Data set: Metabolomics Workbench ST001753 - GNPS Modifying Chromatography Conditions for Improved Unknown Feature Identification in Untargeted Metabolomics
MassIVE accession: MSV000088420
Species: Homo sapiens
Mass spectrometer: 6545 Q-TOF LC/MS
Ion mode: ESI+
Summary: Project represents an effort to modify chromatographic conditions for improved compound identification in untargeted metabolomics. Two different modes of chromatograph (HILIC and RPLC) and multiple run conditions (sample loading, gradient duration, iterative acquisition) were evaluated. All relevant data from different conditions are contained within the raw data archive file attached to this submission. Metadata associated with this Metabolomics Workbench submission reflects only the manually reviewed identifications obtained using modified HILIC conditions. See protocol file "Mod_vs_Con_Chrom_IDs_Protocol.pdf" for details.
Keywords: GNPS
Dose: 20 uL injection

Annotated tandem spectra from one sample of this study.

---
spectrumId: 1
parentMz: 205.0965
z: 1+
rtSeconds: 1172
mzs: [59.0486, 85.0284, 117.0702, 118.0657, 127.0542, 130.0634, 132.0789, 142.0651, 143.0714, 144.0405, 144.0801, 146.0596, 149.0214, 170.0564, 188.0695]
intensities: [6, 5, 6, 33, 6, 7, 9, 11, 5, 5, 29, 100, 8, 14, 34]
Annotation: Putatively Tryptophan (C11H12N2O2, [M+H]+): NC(Cc1c[nH]c2ccccc12)C(=O)O No standard was run, so an isomer is possible.
Assigned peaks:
  m/z 188.0695 C11H10NO2+
  m/z 146.0596 C9H8NO+
  m/z 144.0801 C10H10N+
  m/z 142.0651 C10H8N+
  m/z 118.0657 C8H8N+ (piece *c1c[nH]c2ccccc12)
  m/z 117.0702 C9H9+

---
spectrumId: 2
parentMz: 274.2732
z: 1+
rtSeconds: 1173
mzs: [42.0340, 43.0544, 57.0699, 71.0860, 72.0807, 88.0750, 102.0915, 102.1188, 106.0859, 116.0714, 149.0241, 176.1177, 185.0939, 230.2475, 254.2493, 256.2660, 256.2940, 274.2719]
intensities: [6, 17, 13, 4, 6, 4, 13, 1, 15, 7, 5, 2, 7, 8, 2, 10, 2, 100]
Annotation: Composition C16H36NO2+; not identified further. Likely class: Organonitrogen compounds. Estimated probability 1.00.
Assigned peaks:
  m/z 274.2719 C16H36NO2+ (precursor)
  m/z 230.2475 C14H32NO+
  m/z 106.0859 C4H12NO2+
  m/z 102.0915 C5H12NO+
  m/z 88.0750 C4H10NO+
  m/z 72.0807 C4H10N+
  m/z 71.0860 C5H11+
  m/z 57.0699 C4H9+
  m/z 43.0544 C3H7+
  m/z 42.0340 C2H4N+
Chance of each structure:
  Lauryldiethanolamine, CCCCCCCCCCCCN(CCO)CCO as [M+H]+ (0.48)
  Palmitic acid, CCCCCCCCCCCCCCCC(=O)O as [M+NH4]+ (0.06)
  something else (0.46)

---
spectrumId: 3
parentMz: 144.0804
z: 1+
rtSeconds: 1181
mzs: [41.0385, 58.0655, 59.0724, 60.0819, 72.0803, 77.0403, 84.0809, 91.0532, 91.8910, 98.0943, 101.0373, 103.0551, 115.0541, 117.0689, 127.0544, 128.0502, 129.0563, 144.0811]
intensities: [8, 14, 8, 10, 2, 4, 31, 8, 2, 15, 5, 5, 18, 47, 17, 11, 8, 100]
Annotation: Composition C10H10N+; not identified further. Estimated probability 1.00.
Assigned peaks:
  m/z 144.0811 C10H10N+ (precursor)
  m/z 129.0563 C9H7N+•
  m/z 128.0502 C9H6N+
  m/z 127.0544 C10H7+
  m/z 117.0689 C9H9+
  m/z 115.0541 C9H7+
  m/z 103.0551 C8H7+
  m/z 91.0532 C7H7+
  m/z 41.0385 C3H5+
